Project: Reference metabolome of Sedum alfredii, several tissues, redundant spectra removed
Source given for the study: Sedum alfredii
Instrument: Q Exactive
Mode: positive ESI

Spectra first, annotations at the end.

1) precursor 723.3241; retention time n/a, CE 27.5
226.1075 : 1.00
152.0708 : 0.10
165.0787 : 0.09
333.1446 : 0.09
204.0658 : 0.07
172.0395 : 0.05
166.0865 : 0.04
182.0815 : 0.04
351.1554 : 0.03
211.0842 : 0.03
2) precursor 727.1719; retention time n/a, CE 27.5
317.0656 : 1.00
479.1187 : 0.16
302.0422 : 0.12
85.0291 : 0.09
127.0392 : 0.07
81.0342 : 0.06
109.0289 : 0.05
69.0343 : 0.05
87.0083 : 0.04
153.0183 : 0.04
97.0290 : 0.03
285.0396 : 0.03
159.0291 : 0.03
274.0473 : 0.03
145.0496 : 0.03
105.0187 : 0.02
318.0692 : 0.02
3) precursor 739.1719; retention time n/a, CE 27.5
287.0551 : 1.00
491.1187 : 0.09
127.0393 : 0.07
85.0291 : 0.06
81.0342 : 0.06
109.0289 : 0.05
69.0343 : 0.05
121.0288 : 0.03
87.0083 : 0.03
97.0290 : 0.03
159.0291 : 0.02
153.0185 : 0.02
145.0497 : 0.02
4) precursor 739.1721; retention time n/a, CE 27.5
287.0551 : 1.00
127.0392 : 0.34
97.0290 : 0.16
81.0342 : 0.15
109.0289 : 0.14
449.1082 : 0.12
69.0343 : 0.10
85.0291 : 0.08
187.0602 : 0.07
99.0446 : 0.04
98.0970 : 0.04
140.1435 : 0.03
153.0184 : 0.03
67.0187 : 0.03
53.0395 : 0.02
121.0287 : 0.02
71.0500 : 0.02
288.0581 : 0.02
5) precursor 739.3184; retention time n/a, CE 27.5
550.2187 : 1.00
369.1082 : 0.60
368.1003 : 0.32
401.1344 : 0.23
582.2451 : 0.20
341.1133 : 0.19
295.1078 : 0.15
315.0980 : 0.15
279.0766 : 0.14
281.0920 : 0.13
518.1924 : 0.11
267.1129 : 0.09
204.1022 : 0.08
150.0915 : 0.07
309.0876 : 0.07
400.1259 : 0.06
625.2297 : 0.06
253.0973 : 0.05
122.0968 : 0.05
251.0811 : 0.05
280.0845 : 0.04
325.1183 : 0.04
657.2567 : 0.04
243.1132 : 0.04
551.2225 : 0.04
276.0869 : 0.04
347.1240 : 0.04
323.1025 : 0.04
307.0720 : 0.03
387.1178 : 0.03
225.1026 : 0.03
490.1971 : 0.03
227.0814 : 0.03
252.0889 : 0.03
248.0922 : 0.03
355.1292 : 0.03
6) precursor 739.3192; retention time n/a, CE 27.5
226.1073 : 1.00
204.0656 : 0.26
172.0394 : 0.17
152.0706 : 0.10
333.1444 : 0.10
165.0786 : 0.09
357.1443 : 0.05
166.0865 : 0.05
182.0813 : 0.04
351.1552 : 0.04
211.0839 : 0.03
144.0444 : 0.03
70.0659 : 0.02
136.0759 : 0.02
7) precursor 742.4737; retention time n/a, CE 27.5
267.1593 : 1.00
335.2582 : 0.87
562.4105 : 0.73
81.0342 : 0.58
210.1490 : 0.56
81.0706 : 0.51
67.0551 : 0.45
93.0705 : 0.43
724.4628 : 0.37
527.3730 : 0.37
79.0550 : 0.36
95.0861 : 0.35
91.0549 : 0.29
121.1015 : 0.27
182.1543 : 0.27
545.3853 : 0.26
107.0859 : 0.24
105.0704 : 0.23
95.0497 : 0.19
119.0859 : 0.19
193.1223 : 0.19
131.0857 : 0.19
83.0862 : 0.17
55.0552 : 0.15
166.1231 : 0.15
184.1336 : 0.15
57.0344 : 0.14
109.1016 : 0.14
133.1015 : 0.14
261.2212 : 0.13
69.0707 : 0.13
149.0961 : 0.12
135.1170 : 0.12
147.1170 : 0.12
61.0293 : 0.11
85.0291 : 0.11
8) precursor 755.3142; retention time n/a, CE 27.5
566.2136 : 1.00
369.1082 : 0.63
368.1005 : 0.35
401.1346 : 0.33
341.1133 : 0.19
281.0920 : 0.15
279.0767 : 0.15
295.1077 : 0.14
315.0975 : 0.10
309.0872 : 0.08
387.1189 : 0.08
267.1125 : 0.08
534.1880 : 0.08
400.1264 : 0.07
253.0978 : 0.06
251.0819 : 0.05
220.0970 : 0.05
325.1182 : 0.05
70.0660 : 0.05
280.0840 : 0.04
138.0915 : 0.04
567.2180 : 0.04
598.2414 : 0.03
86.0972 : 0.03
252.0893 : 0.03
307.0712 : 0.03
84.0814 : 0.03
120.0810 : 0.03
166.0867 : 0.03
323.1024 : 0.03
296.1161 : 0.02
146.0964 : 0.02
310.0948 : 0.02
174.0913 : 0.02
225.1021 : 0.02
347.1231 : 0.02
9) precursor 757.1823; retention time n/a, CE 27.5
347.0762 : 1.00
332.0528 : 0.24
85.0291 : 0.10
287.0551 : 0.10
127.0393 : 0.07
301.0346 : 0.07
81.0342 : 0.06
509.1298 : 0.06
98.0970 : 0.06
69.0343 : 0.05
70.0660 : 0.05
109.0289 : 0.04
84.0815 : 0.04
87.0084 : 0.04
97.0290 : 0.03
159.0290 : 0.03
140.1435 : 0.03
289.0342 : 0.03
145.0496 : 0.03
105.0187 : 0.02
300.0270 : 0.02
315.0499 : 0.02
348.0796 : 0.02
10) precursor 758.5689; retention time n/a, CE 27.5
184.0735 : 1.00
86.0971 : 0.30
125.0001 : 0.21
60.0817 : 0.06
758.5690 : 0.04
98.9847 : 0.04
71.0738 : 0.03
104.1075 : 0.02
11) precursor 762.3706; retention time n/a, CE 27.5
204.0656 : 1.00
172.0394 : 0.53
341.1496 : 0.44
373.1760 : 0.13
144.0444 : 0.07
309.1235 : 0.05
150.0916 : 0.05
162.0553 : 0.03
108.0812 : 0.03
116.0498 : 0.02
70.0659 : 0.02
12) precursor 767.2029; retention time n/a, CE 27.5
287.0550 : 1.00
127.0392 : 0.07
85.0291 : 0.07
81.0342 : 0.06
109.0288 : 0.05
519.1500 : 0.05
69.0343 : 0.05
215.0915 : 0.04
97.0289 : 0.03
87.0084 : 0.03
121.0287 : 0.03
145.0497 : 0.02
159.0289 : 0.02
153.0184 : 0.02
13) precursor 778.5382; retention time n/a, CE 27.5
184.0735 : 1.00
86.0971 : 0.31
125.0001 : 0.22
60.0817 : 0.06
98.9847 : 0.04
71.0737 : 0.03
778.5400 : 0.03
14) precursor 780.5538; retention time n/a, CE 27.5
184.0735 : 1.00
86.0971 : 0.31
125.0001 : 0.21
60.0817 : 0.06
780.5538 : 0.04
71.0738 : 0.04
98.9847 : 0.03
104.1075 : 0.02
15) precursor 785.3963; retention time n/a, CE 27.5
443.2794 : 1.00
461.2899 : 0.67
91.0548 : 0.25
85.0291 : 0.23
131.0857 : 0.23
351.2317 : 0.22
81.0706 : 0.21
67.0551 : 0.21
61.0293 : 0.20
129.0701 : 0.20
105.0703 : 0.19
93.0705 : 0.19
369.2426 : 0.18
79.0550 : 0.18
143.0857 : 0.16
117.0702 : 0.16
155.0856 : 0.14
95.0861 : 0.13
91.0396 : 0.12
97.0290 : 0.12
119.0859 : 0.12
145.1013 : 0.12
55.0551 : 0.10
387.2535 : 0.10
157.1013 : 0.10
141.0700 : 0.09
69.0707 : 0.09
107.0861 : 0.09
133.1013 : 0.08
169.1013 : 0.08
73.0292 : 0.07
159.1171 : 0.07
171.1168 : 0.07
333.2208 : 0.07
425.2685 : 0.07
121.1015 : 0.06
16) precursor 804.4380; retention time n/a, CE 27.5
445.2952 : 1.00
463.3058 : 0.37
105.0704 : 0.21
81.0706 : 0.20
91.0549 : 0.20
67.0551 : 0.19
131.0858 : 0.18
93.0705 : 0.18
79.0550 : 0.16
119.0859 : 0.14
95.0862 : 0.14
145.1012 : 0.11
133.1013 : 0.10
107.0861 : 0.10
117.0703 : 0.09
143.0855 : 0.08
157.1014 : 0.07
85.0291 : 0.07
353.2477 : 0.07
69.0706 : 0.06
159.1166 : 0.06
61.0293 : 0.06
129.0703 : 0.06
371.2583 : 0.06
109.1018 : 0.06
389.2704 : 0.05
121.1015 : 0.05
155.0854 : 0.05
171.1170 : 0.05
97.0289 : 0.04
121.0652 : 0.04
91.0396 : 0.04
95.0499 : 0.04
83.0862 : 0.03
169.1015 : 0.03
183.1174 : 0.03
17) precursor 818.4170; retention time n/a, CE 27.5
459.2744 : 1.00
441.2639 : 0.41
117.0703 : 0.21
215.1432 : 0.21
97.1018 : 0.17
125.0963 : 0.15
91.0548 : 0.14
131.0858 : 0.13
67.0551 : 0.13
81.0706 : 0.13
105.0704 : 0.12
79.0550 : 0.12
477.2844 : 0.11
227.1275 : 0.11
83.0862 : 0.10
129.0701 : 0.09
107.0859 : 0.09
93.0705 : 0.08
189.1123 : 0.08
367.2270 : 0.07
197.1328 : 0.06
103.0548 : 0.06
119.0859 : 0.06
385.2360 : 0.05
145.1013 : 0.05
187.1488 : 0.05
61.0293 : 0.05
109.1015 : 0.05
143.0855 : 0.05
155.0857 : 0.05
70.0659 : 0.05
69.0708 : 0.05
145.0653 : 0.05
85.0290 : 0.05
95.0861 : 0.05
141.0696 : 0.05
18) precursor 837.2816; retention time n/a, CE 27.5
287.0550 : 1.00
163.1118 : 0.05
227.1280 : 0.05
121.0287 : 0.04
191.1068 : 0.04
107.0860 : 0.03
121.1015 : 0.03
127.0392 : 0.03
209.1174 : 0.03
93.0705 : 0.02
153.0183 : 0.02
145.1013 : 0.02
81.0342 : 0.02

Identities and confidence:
1 (723.3241): No annotation.
2 (727.1719): C31H35O20+; most likely C31H34O20 as [M+H]+. No structure assigned. Likely class: Flavonoids.
Assigned peaks: 69.0343: C4H5O+; 81.0342: C5H5O+; 85.0291: C4H5O2+; 87.0083: C3H3O3+; 109.0289: C6H5O2+; 127.0392: C6H7O3+; 153.0183: C7H5O4+; 302.0422: C15H10O7+•; 317.0656: C16H13O7+; 479.1187: C22H23O12+
3 (739.1719): C32H35O20+; most likely C32H34O20 as [M+H]+. No structure assigned.
Assigned peaks: 69.0343: C4H5O+; 81.0342: C5H5O+; 85.0291: C4H5O2+; 109.0289: C6H5O2+; 127.0393: C6H7O3+; 287.0551: C15H11O6+; 491.1187: C23H23O12+
4 (739.1721): C32H35O20+; most likely C32H34O20 as [M+H]+. No structure assigned. Likely class: Flavonoids.
Assigned peaks: 69.0343: C4H5O+; 81.0342: C5H5O+; 85.0291: C4H5O2+; 97.0290: C5H5O2+; 99.0446: C5H7O2+; 109.0289: C6H5O2+; 127.0392: C6H7O3+; 187.0602: C8H11O5+; 287.0551: C15H11O6+; 449.1082: C21H21O11+
5 (739.3184): No annotation.
6 (739.3192): Not annotated.
7 (742.4737): Best ion formula, uncertain: C39H68NO12+.
Assigned peaks: 55.0552: C4H7+; 57.0344: C3H5O+; 61.0293: C2H5O2+; 67.0551: C5H7+; 69.0707: C5H9+; 79.0550: C6H7+; 81.0342: C5H5O+; 81.0706: C6H9+; 83.0862: C6H11+; 85.0291: C4H5O2+; 91.0549: C7H7+; 93.0705: C7H9+; 95.0497: C6H7O+; 95.0861: C7H11+; 105.0704: C8H9+; 107.0859: C8H11+; 109.1016: C8H13+; 119.0859: C9H11+; 121.1015: C9H13+; 131.0857: C10H11+; 133.1015: C10H13+; 135.1170: C10H15+; 147.1170: C11H15+; 149.0961: C10H13O+; 166.1231: C10H16NO+; 182.1543: C11H20NO+; 184.1336: C10H18NO2+; 193.1223: C12H17O2+; 210.1490: C12H20NO2+; 261.2212: C18H29O+; 267.1593: C15H23O4+; 335.2582: C21H35O3+; 545.3853: C33H53O6+; 562.4105: C33H56NO6+
8 (755.3142): No confident match or formula.
9 (757.1823): C32H37O21+; most likely C32H36O21 as [M+H]+. No structure assigned. Likely class: Flavonoids.
Assigned peaks: 69.0343: C4H5O+; 81.0342: C5H5O+; 85.0291: C4H5O2+; 109.0289: C6H5O2+; 127.0393: C6H7O3+; 287.0551: C15H11O6+; 301.0346: C15H9O7+; 332.0528: C16H12O8+•; 347.0762: C17H15O8+; 509.1298: C23H25O13+
10 (758.5689): Level 3: PC 34:2 | C42H80NO8P | [M+H]+. Sum composition; the individual chains are not resolved.
Assigned peaks: 60.0817: C3H10N+; 86.0971: C5H12N+; 125.0001: C2H6O4P+; 184.0735: C5H15NO4P+; 758.5690: precursor
11 (762.3706): Not annotated.
12 (767.2029): Ion formula C34H39O20+; adduct and structure open. Likely class: Flavonoids.
Assigned peaks: 69.0343: C4H5O+; 81.0342: C5H5O+; 85.0291: C4H5O2+; 109.0288: C6H5O2+; 127.0392: C6H7O3+; 287.0550: C15H11O6+; 519.1500: C25H27O12+
13 (778.5382): Level 3: PC 36:6 | C44H76NO8P | [M+H]+. Only the total of carbons and double bonds is known.
Assigned peaks: 60.0817: C3H10N+; 86.0971: C5H12N+; 125.0001: C2H6O4P+; 184.0735: C5H15NO4P+; 778.5400: precursor
14 (780.5538): PC 36:5, C44H78NO8P, [M+H]+; phosphatidylcholine by its class-specific fragments. Sum composition; the individual chains are not resolved.
Assigned peaks: 60.0817: C3H10N+; 86.0971: C5H12N+; 125.0001: C2H6O4P+; 184.0735: C5H15NO4P+; 780.5538: precursor
15 (785.3963): Ion formula C39H61O16+; adduct and structure open.
Assigned peaks: 55.0551: C4H7+; 61.0293: C2H5O2+; 67.0551: C5H7+; 69.0707: C5H9+; 73.0292: C3H5O2+; 79.0550: C6H7+; 81.0706: C6H9+; 85.0291: C4H5O2+; 91.0396: C3H7O3+; 91.0548: C7H7+; 93.0705: C7H9+; 95.0861: C7H11+; 97.0290: C5H5O2+; 105.0703: C8H9+; 107.0861: C8H11+; 117.0702: C9H9+; 119.0859: C9H11+; 121.1015: C9H13+; 129.0701: C10H9+; 131.0857: C10H11+; 133.1013: C10H13+; 141.0700: C11H9+; 143.0857: C11H11+; 145.1013: C11H13+; 155.0856: C12H11+; 157.1013: C12H13+; 159.1171: C12H15+; 169.1013: C13H13+; 171.1168: C13H15+; 369.2426: C24H33O3+; 387.2535: C24H35O4+; 443.2794: C27H39O5+; 461.2899: C27H41O6+
16 (804.4380): C39H66NO16+; most likely C39H62O16 as [M+NH4]+. No structure assigned.
Assigned peaks: 61.0293: C2H5O2+; 67.0551: C5H7+; 69.0706: C5H9+; 79.0550: C6H7+; 81.0706: C6H9+; 85.0291: C4H5O2+; 91.0549: C7H7+; 93.0705: C7H9+; 95.0862: C7H11+; 97.0289: C5H5O2+; 105.0704: C8H9+; 107.0861: C8H11+; 109.1018: C8H13+; 117.0703: C9H9+; 119.0859: C9H11+; 121.0652: C8H9O+; 121.1015: C9H13+; 129.0703: C10H9+; 131.0858: C10H11+; 133.1013: C10H13+; 143.0855: C11H11+; 145.1012: C11H13+; 155.0854: C12H11+; 157.1014: C12H13+; 159.1166: C12H15+; 171.1170: C13H15+; 353.2477: C24H33O2+; 371.2583: C24H35O3+; 389.2704: C24H37O4+; 445.2952: C27H41O5+; 463.3058: C27H43O6+
17 (818.4170): C39H64NO17+; most likely C39H60O17 as [M+NH4]+. No structure assigned.
Assigned peaks: 61.0293: C2H5O2+; 67.0551: C5H7+; 69.0708: C5H9+; 79.0550: C6H7+; 81.0706: C6H9+; 83.0862: C6H11+; 85.0290: C4H5O2+; 91.0548: C7H7+; 93.0705: C7H9+; 95.0861: C7H11+; 97.1018: C7H13+; 103.0548: C8H7+; 105.0704: C8H9+; 107.0859: C8H11+; 109.1015: C8H13+; 117.0703: C9H9+; 119.0859: C9H11+; 125.0963: C8H13O+; 129.0701: C10H9+; 131.0858: C10H11+; 141.0696: C11H9+; 143.0855: C11H11+; 145.0653: C10H9O+; 145.1013: C11H13+; 155.0857: C12H11+; 187.1488: C14H19+; 189.1123: C9H17O4+; 197.1328: C15H17+; 215.1432: C15H19O+; 227.1275: C12H19O4+; 367.2270: C24H31O3+; 441.2639: C27H37O5+; 459.2744: C27H39O6+
18 (837.2816): Unknown.
